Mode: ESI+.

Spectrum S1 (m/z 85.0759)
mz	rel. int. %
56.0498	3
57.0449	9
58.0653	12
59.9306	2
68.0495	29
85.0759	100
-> The ion is C4H9N2+. Estimated probability 1.00. RT = 14.9 min.
Candidates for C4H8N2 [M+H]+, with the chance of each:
- 4-aminobutanenitrile, N#CCCCN, p=0.11
- 2-methylpropane-1,3-diimine, CC(C=N)C=N, p=0.04
- other, p=0.85
Assigned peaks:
- 85.0759 C4H9N2+ precursor
- 68.0495 C4H6N+
- 58.0653 C3H8N+
- 57.0449 C2H5N2+
- 56.0498 C3H6N+

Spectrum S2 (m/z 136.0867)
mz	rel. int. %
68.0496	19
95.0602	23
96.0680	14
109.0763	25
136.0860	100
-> The ion is C7H10N3+. Estimated probability 1.00. RT = 14.9 min.
Assigned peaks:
- 136.0860 C7H10N3+ precursor
- 109.0763 C6H9N2+
- 95.0602 C5H7N2+
- 68.0496 C4H6N+

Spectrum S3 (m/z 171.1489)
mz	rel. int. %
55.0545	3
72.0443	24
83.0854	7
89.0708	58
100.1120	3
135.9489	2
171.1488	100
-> C9H19N2O+; most likely C9H18N2O as [M+H]+. No structure assigned. Estimated probability 0.90. RT = 14.6 min.
Candidates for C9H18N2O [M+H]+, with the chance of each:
- 3-Cyclohexyl-1,1-dimethylurea, CN(C)C(=O)NC1CCCCC1, p=0.28
- other, p=0.72
Assigned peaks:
- 171.1488 C9H19N2O+ precursor
- 100.1120 C6H14N+
- 89.0708 C3H9N2O+
- 83.0854 C6H11+
- 72.0443 C3H6NO+
- 55.0545 C4H7+

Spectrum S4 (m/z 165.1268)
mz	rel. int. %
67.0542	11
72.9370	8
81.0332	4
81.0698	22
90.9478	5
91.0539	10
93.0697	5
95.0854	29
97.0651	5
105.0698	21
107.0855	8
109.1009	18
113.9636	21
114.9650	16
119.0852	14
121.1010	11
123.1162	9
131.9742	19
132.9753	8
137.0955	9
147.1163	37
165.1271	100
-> The ion is C11H17O+. Estimated probability 1.00. RT = 14.0 min.
Assigned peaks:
- 165.1271 C11H17O+ precursor
- 147.1163 C11H15+
- 137.0955 C9H13O+
- 123.1162 C9H15+
- 121.1010 C9H13+
- 119.0852 C9H11+
- 109.1009 C8H13+
- 107.0855 C8H11+
- 105.0698 C8H9+
- 97.0651 C6H9O+
- 95.0854 C7H11+
- 93.0697 C7H9+
- 91.0539 C7H7+
- 81.0698 C6H9+
- 81.0332 C5H5O+
- 67.0542 C5H7+

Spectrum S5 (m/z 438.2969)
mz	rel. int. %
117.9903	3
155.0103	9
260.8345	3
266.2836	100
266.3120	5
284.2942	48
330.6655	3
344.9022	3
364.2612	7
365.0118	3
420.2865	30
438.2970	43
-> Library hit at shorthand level: LPE O-16:1 | C21H44NO6P | [M+H]+. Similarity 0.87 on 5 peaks. RT = 14.7 min.
Assigned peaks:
- 438.2970 C21H45NO6P+ precursor
- 420.2865 C21H43NO5P+
- 364.2612 C18H39NO4P+
- 284.2942 C18H38NO+
- 266.2836 C18H36N+
- 155.0103 C3H8O5P+

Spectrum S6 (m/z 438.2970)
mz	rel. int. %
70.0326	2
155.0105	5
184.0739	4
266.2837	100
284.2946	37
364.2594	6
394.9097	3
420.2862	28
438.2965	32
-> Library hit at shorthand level: LPE O-16:1 | C21H44NO6P | [M+H]+. The chain is known only by its carbons and double bonds. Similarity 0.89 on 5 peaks. RT = 14.6 min.
Assigned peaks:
- 438.2965 C21H45NO6P+ precursor
- 420.2862 C21H43NO5P+
- 364.2594 C18H39NO4P+
- 284.2946 C18H38NO+
- 266.2837 C18H36N+
- 155.0105 C3H8O5P+

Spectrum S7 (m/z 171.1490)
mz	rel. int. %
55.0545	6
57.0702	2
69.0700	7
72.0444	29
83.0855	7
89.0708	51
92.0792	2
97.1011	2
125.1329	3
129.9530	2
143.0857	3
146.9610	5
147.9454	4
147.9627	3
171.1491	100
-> C9H19N2O+; most likely C9H18N2O as [M+H]+. No structure assigned. Estimated probability 0.91. RT = 14.0 min.
Candidates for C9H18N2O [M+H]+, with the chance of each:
- 3-Cyclohexyl-1,1-dimethylurea, CN(C)C(=O)NC1CCCCC1, p=0.37
- other, p=0.63
Assigned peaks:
- 171.1491 C9H19N2O+ precursor
- 97.1011 C7H13+
- 89.0708 C3H9N2O+
- 83.0855 C6H11+
- 72.0444 C3H6NO+
- 69.0700 C5H9+
- 57.0702 C4H9+
- 55.0545 C4H7+

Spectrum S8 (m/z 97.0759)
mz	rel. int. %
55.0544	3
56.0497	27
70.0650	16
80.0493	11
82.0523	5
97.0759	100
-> The ion is C5H9N2+. Estimated probability 1.00. RT = 14.5 min.
Assigned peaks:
- 97.0759 C5H9N2+ precursor
- 80.0493 C5H6N+
- 70.0650 C4H8N+
- 56.0497 C3H6N+
- 55.0544 C4H7+

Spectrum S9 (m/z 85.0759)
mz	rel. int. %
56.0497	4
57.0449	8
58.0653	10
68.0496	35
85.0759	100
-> The ion is C4H9N2+. Estimated probability 1.00. RT = 14.5 min.
Candidates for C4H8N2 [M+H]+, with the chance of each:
- 4-aminobutanenitrile, N#CCCCN, p=0.23
- 3,4-dihydro-2H-pyrrol-5-amine, NC1=NCCC1, p=0.04
- other, p=0.73
Assigned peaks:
- 85.0759 C4H9N2+ precursor
- 68.0496 C4H6N+
- 58.0653 C3H8N+
- 57.0449 C2H5N2+
- 56.0497 C3H6N+

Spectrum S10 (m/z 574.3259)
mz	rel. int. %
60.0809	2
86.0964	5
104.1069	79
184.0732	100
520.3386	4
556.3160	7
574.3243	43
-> The ion is C26H54ClNO8P+. Estimated probability 0.90. RT = 14.2 min.
Candidates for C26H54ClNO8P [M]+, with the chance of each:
- CCCCCCCCC(O)C(Cl)CCCCCCCC(=O)OC(CO)CO[P+]([O-])(O)OCC[N+](C)(C)C, p=0.14
- other, p=0.86
Assigned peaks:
- 574.3243 C26H54ClNO8P+ precursor
- 556.3160 C26H52ClNO7P+
- 520.3386 C26H51NO7P+
- 104.1069 C5H14NO+
- 86.0964 C5H12N+

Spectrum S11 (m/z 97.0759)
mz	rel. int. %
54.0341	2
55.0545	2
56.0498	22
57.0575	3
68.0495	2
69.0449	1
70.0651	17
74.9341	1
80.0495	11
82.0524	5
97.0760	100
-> The ion is C5H9N2+. Estimated probability 1.00. RT = 14.4 min.
Assigned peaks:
- 97.0760 C5H9N2+ precursor
- 80.0495 C5H6N+
- 70.0651 C4H8N+
- 68.0495 C4H6N+
- 56.0498 C3H6N+
- 55.0545 C4H7+
- 54.0341 C3H4N+

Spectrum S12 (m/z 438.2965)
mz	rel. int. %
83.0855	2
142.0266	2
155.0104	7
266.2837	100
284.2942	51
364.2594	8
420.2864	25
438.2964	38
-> [M+H]+ of LPE O-16:1, C21H44NO6P; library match, given at the level the spectrum supports. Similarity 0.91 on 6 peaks. RT = 14.4 min.
Assigned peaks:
- 438.2964 C21H45NO6P+ precursor
- 420.2864 C21H43NO5P+
- 364.2594 C18H39NO4P+
- 284.2942 C18H38NO+
- 266.2837 C18H36N+
- 155.0104 C3H8O5P+
- 142.0266 C2H9NO4P+
- 83.0855 C6H11+

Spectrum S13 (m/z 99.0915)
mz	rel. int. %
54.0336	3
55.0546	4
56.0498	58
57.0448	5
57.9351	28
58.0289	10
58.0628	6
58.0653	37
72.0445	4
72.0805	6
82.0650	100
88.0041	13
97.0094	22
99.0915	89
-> The ion is C5H11N2+. Estimated probability 1.00. RT = 14.9 min.
Assigned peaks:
- 99.0915 C5H11N2+ precursor
- 82.0650 C5H8N+
- 72.0805 C4H10N+
- 58.0653 C3H8N+
- 57.0448 C2H5N2+
- 56.0498 C3H6N+
- 55.0546 C4H7+

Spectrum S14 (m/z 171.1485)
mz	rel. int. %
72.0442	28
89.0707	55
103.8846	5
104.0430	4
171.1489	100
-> C9H19N2O+; most likely C9H18N2O as [M+H]+. No structure assigned. Estimated probability 0.93. RT = 14.4 min.
Candidates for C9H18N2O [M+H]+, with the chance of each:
- 3-Cyclohexyl-1,1-dimethylurea, CN(C)C(=O)NC1CCCCC1, p=0.40
- other, p=0.60
Assigned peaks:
- 171.1489 C9H19N2O+ precursor
- 89.0707 C3H9N2O+
- 72.0442 C3H6NO+

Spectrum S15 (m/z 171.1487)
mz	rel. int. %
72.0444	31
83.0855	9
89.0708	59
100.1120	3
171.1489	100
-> C9H19N2O+; most likely C9H18N2O as [M+H]+. No structure assigned. Estimated probability 0.90. RT = 14.9 min.
Candidates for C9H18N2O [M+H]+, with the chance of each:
- 3-Cyclohexyl-1,1-dimethylurea, CN(C)C(=O)NC1CCCCC1, p=0.28
- other, p=0.72
Assigned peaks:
- 171.1489 C9H19N2O+ precursor
- 100.1120 C6H14N+
- 89.0708 C3H9N2O+
- 83.0855 C6H11+
- 72.0444 C3H6NO+

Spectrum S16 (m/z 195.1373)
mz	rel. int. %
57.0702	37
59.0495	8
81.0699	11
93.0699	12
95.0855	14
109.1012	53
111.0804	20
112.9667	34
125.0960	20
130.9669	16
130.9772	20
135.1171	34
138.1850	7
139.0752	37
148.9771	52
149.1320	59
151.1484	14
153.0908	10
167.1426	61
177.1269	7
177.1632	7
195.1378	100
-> The ion is C12H19O2+. Estimated probability 1.00. RT = 14.0 min.
Assigned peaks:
- 195.1378 C12H19O2+ precursor
- 177.1269 C12H17O+
- 167.1426 C11H19O+
- 153.0908 C9H13O2+
- 151.1484 C11H19+
- 149.1320 C11H17+
- 139.0752 C8H11O2+
- 135.1171 C10H15+
- 125.0960 C8H13O+
- 111.0804 C7H11O+
- 109.1012 C8H13+
- 95.0855 C7H11+
- 93.0699 C7H9+
- 81.0699 C6H9+
- 59.0495 C3H7O+
- 57.0702 C4H9+

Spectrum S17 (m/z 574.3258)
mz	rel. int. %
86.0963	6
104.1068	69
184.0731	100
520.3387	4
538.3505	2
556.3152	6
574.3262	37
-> The ion is C26H54ClNO8P+. Likely class: Glycerophospholipids. Estimated probability 0.90. RT = 14.0 min.
Candidates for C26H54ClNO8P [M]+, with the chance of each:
- CCCCCCCCC(O)C(Cl)CCCCCCCC(=O)OC(CO)CO[P+]([O-])(O)OCC[N+](C)(C)C, p=0.14
- other, p=0.86
Assigned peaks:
- 574.3262 C26H54ClNO8P+ precursor
- 556.3152 C26H52ClNO7P+
- 104.1068 C5H14NO+
- 86.0963 C5H12N+

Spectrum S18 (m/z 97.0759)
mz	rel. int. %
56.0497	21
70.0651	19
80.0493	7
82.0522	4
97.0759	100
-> The ion is C5H9N2+. Estimated probability 1.00. RT = 14.6 min.
Assigned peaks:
- 97.0759 C5H9N2+ precursor
- 80.0493 C5H6N+
- 70.0651 C4H8N+
- 56.0497 C3H6N+

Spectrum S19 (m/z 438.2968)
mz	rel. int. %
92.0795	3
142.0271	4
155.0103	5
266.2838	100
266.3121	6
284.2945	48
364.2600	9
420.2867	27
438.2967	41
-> Lipid LPE O-16:1 (C21H44NO6P, [M+H]+), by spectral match. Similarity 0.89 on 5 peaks. RT = 14.5 min.
Assigned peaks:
- 438.2967 C21H45NO6P+ precursor
- 420.2867 C21H43NO5P+
- 364.2600 C18H39NO4P+
- 284.2945 C18H38NO+
- 266.2838 C18H36N+
- 155.0103 C3H8O5P+
- 142.0271 C2H9NO4P+

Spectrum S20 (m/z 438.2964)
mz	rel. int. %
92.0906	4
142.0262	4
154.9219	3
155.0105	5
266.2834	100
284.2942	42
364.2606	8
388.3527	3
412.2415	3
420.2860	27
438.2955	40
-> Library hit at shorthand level: LPE O-16:1 | C21H44NO6P | [M+H]+. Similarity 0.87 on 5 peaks. RT = 14.8 min.
Assigned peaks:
- 438.2955 C21H45NO6P+ precursor
- 420.2860 C21H43NO5P+
- 364.2606 C18H39NO4P+
- 284.2942 C18H38NO+
- 266.2834 C18H36N+
- 155.0105 C3H8O5P+
- 142.0262 C2H9NO4P+

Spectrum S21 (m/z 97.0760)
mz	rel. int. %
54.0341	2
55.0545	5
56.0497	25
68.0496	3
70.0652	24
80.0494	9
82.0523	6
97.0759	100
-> The ion is C5H9N2+. Estimated probability 1.00. RT = 14.9 min.
Assigned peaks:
- 97.0759 C5H9N2+ precursor
- 80.0494 C5H6N+
- 70.0652 C4H8N+
- 68.0496 C4H6N+
- 56.0497 C3H6N+
- 55.0545 C4H7+
- 54.0341 C3H4N+

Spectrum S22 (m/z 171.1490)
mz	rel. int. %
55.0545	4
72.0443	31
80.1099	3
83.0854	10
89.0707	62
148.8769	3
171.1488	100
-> C9H19N2O+; most likely C9H18N2O as [M+H]+. No structure assigned. Estimated probability 0.90. RT = 14.2 min.
Candidates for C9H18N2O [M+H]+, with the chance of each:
- 3-Cyclohexyl-1,1-dimethylurea, CN(C)C(=O)NC1CCCCC1, p=0.28
- other, p=0.72
Assigned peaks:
- 171.1488 C9H19N2O+ precursor
- 89.0707 C3H9N2O+
- 83.0854 C6H11+
- 72.0443 C3H6NO+
- 55.0545 C4H7+

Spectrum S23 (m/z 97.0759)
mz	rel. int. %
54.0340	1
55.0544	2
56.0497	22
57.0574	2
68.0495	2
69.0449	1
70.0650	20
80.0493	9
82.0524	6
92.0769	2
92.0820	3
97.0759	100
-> The ion is C5H9N2+. Estimated probability 1.00. RT = 14.8 min.
Assigned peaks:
- 97.0759 C5H9N2+ precursor
- 80.0493 C5H6N+
- 70.0650 C4H8N+
- 69.0449 C3H5N2+
- 68.0495 C4H6N+
- 56.0497 C3H6N+
- 55.0544 C4H7+
- 54.0340 C3H4N+

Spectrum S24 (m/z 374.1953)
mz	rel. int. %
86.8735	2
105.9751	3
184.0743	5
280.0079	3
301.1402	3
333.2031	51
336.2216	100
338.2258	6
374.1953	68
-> No annotation. RT = 14.2 min

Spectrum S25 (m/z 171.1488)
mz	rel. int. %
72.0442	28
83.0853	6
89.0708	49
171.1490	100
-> C9H19N2O+; most likely C9H18N2O as [M+H]+. No structure assigned. Estimated probability 0.90. RT = 14.7 min.
Candidates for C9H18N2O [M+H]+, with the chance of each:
- 3-Cyclohexyl-1,1-dimethylurea, CN(C)C(=O)NC1CCCCC1, p=0.28
- other, p=0.72
Assigned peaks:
- 171.1490 C9H19N2O+ precursor
- 89.0708 C3H9N2O+
- 83.0853 C6H11+
- 72.0442 C3H6NO+

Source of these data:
Organism or sample type: Homo sapiens
Material: serum (reference material SRM 909c)
Method: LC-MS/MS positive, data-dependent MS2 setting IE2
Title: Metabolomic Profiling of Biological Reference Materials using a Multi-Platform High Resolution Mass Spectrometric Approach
